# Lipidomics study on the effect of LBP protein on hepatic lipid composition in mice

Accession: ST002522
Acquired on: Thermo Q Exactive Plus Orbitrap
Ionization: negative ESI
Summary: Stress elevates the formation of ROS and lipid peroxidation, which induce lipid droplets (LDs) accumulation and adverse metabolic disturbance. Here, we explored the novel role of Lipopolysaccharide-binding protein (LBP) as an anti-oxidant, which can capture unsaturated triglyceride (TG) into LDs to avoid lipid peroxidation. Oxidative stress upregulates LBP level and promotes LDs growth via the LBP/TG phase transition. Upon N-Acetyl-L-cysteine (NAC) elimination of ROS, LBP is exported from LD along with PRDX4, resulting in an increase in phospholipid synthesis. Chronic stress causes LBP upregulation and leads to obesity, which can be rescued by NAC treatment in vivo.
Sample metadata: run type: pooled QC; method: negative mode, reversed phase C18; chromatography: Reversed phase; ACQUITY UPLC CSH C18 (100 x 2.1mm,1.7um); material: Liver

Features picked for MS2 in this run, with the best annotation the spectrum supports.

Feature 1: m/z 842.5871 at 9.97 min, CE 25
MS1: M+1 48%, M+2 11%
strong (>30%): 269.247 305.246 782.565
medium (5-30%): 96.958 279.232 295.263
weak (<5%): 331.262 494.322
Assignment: Peaks explained: 782.565 C44H81NO8P-, 305.246 C20H33O2-, 269.247 C17H33O2-. Head-group and chain ions give phosphatidylcholine: PC 17:0_20:3, C45H84NO8P, [M+HCOO]-. Chain lengths come from the fragments; sn-positions and double-bond positions are open.

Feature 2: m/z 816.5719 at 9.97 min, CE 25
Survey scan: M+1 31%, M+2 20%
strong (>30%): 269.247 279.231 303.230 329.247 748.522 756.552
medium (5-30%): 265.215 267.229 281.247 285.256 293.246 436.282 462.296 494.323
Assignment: Fragments are those of a phosphatidylcholine. Mass fits PC 17:0_18:2, C43H82NO8P, as [M+HCOO]-.

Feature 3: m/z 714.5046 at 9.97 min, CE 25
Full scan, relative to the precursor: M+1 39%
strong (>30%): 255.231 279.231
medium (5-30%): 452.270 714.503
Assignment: Assigned ions: 279.231 C18H31O2-, 255.231 C16H31O2-. Lipid: PE 16:0_18:2 (C39H74NO8P, [M-H]-). Double-bond positions are not determined.

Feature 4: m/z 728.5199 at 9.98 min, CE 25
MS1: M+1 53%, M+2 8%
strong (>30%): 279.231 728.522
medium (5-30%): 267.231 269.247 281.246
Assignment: Fragment formulas: 279.231 C18H31O2-, 269.247 C17H33O2-. phosphatidylethanolamine; PE 35:2; C40H76NO8P; [M-H]-. Only the total of carbons and double bonds is known.

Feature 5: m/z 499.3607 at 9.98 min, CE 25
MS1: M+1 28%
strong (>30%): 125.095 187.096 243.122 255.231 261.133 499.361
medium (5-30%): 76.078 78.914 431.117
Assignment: Peaks explained: 255.231 C16H31O2-, 125.095 C8H13O-. The ion is C28H51O7-. Class: Glycerolipids.

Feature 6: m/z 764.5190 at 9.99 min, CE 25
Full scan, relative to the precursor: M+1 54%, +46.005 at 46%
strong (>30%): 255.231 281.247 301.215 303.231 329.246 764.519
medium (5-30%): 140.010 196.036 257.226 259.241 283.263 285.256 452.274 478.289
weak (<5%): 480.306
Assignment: Fragment formulas: 329.246 C22H33O2-, 303.231 C20H31O2-, 281.247 C18H33O2-. Fragments are those of a phosphatidylethanolamine. Mass fits PE 38:5, C43H76NO8P, as [M-H]-. Sum composition; the individual chains are not resolved.

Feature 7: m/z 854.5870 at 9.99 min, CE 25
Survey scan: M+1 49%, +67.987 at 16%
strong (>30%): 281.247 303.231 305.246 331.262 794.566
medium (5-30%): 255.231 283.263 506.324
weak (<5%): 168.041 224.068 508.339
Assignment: Main product ions: 794.566 C45H81NO8P-, 305.246 C20H33O2-, 303.231 C20H31O2-. Lipid: PC 38:4 (C46H84NO8P, [M+HCOO]-).

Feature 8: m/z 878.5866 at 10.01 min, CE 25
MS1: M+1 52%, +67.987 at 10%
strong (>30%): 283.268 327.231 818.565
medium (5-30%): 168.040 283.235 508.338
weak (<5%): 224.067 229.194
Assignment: Main product ions: 818.565 C47H81NO8P-, 508.338 C25H51NO7P-, 327.231 C22H31O2-, 229.194 C17H25-. Likely formula C48H84NO8P ([M+HCOO]-, ion C49H85NO10P-). Class: Glycerophospholipids.

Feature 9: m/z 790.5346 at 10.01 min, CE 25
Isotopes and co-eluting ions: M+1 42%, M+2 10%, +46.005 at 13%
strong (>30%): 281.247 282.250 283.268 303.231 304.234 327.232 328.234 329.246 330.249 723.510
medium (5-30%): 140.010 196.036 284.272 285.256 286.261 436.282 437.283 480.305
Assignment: Assigned ions: 329.246 C22H33O2-, 303.231 C20H31O2-, 281.247 C18H33O2-. Fragments are those of a phosphatidylethanolamine. Mass fits PE 18:1_22:5, C45H78NO8P, as [M-H]-.

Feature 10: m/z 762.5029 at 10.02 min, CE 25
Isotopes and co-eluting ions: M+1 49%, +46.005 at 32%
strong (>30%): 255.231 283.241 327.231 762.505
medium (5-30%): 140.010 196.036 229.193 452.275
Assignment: Fragments: 327.231 C22H31O2-, 255.231 C16H31O2-. Fragments are those of a phosphatidylethanolamine. Mass fits PE 16:0_22:6, C43H74NO8P, as [M-H]-. Chain lengths come from the fragments; sn-positions and double-bond positions are open.

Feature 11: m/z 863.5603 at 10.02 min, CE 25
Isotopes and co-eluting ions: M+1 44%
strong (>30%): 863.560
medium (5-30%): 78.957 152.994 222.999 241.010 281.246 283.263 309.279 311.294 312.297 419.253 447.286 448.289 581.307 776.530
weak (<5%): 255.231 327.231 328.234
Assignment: Fragment formulas: 283.263 C18H35O2-, 241.010 C6H10O8P-, 152.994 C3H6O5P-. Lipid: PI 18:0_18:1 (C45H85O13P, [M-H]-). Chain lengths come from the fragments; sn-positions and double-bond positions are open.

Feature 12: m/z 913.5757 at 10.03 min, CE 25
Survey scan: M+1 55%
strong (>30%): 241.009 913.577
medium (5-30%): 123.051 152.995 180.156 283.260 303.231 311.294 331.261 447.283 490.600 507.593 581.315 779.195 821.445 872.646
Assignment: Fragments: 311.294 C20H39O2-, 241.009 C6H10O8P-. Fragments are those of a phosphatidylinositol. Mass fits PI 20:0_20:4, C49H87O13P, as [M-H]-.

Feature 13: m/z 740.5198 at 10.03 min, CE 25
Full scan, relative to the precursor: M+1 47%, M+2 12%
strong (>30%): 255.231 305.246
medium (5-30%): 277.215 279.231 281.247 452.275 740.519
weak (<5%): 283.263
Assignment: Fragment formulas: 305.246 C20H33O2-, 279.231 C18H31O2-, 277.215 C18H29O2-, 255.231 C16H31O2-. [M-H]- of PE 16:0_20:3, C41H76NO8P (rule-based lipid annotation).

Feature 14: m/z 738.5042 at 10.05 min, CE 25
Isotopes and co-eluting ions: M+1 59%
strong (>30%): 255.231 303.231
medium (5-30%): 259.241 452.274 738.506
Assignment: Peaks explained: 452.274 C21H43NO7P-, 303.231 C20H31O2-, 259.241 C19H31-, 255.231 C16H31O2-. Lipid: PE 16:0_20:4 (C41H74NO8P, [M-H]-). Chain lengths come from the fragments; sn-positions and double-bond positions are open.

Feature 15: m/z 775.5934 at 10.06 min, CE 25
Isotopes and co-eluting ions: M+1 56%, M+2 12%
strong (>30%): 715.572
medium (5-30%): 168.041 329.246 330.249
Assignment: Fragments: 715.572 C40H80N2O6P-, 329.246 C22H33O2-. Fragments are those of a sphingomyelin. Mass fits SM 36:1;O2, C41H83N2O6P, as [M+HCOO]-. Sum composition; the individual chains are not resolved.

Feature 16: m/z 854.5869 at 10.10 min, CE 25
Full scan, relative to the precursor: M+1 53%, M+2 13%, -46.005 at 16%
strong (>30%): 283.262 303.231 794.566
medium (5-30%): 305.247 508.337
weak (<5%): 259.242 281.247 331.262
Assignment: Peaks explained: 794.566 C45H81NO8P-, 303.231 C20H31O2-. Lipid: PC 18:0_20:4 (C46H84NO8P, [M+HCOO]-). Chain lengths come from the fragments; sn-positions and double-bond positions are open.

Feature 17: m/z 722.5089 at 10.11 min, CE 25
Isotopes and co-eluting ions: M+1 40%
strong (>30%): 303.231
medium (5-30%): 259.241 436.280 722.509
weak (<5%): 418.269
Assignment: Peaks explained: 436.280 C21H43NO6P-, 303.231 C20H31O2-, 259.241 C19H31-. Likely formula C41H74NO7P ([M-H]-, ion C41H73NO7P-). Class: Glycerophospholipids.

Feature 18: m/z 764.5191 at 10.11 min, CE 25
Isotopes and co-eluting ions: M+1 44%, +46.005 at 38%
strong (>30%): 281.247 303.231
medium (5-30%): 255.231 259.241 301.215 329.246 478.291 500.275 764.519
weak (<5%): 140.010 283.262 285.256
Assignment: Fragments: 329.246 C22H33O2-, 303.231 C20H31O2-, 281.247 C18H33O2-, 255.231 C16H31O2-. Fragments are those of a phosphatidylethanolamine. Mass fits PE 38:5, C43H76NO8P, as [M-H]-. Sum composition; the individual chains are not resolved.

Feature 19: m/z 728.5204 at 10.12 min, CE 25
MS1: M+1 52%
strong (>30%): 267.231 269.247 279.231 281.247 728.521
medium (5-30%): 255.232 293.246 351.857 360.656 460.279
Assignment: Fragment formulas: 293.246 C19H33O2-, 281.247 C18H33O2-, 279.231 C18H31O2-, 269.247 C17H33O2-, 267.231 C17H31O2-, 255.232 C16H31O2-. Likely formula C40H76NO8P ([M-H]-, ion C40H75NO8P-). Class: Glycerophospholipids.

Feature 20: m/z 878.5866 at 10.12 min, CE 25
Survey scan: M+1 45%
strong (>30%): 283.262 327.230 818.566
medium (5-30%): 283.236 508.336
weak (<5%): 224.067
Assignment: Fragments: 818.566 C47H81NO8P-, 508.336 C25H51NO7P-, 327.230 C22H31O2-, 283.262 C18H35O2-. [M+HCOO]- of PC 18:0_22:6, C48H84NO8P (rule-based lipid annotation).

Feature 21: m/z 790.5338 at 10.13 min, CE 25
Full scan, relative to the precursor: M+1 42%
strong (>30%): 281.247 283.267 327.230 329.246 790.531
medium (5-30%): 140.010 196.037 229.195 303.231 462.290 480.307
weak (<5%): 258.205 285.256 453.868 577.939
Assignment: Fragments: 480.307 C30H42NO4-, 329.246 C22H33O2-, 327.230 C22H31O2-, 303.231 C20H31O2-, 281.247 C18H33O2-, 229.195 C17H25-. [M-H]- of PE 18:1_22:5, C45H78NO8P (rule-based lipid annotation). Chain lengths come from the fragments; sn-positions and double-bond positions are open.

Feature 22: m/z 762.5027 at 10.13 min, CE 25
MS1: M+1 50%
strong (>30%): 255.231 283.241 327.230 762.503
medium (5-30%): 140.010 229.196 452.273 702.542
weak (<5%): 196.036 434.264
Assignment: Peaks explained: 327.230 C22H31O2-, 255.231 C16H31O2-. Fragments are those of a phosphatidylethanolamine. Mass fits PE 16:0_22:6, C43H74NO8P, as [M-H]-. Chain lengths come from the fragments; sn-positions and double-bond positions are open.

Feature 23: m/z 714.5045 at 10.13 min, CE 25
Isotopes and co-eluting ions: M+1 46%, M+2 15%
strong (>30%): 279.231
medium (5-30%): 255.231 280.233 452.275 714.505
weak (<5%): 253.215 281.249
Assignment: Peaks explained: 452.275 C21H43NO7P-, 279.231 C18H31O2-, 255.231 C16H31O2-, 253.215 C16H29O2-. Lipid: PE 16:0_18:2 (C39H74NO8P, [M-H]-). Double-bond positions are not determined.

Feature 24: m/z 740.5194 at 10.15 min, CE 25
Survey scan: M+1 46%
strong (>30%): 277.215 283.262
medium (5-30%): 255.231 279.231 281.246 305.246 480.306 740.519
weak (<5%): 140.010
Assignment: Fragments: 305.246 C20H33O2-, 283.262 C18H35O2-, 281.246 C18H33O2-, 279.231 C18H31O2-, 277.215 C18H29O2-, 255.231 C16H31O2-. Level 3: PE 18:0_18:3 | C41H76NO8P | [M-H]-.

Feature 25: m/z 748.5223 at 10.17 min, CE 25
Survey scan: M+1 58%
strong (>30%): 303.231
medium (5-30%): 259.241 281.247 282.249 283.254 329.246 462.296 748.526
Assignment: Fragment formulas: 462.296 C23H45NO6P-, 329.246 C22H33O2-, 303.231 C20H31O2-. Likely formula C43H76NO7P ([M-H]-, ion C43H75NO7P-). Class: Glycerophospholipids.

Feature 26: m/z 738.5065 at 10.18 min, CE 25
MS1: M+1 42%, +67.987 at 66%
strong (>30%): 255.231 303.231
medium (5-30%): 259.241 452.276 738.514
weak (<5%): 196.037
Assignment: Assigned ions: 452.276 C21H43NO7P-, 303.231 C20H31O2-, 255.231 C16H31O2-. Head-group and chain ions give phosphatidylethanolamine: PE 16:0_20:4, C41H74NO8P, [M-H]-.

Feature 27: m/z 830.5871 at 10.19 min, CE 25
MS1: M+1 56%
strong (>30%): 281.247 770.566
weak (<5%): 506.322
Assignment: Fragment formulas: 770.566 C43H81NO8P-, 281.247 C18H33O2-. phosphatidylcholine; PC 18:1_18:1; C44H84NO8P; [M+HCOO]-.

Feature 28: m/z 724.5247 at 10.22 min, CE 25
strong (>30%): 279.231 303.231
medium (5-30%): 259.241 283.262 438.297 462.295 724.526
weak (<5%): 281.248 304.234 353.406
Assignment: Likely formula C41H76NO7P ([M-H]-, ion C41H75NO7P-). Class: Glycerophospholipids.

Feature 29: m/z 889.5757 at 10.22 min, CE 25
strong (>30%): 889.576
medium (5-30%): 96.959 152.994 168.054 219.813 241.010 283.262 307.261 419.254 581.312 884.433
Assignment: Fragments: 419.254 C21H40O6P-, 283.262 C18H35O2-, 241.010 C6H10O8P-, 152.994 C3H6O5P-. Fragments are those of a phosphatidylinositol. Mass fits PI 18:0_20:2, C47H87O13P, as [M-H]-. Double-bond positions are not determined.
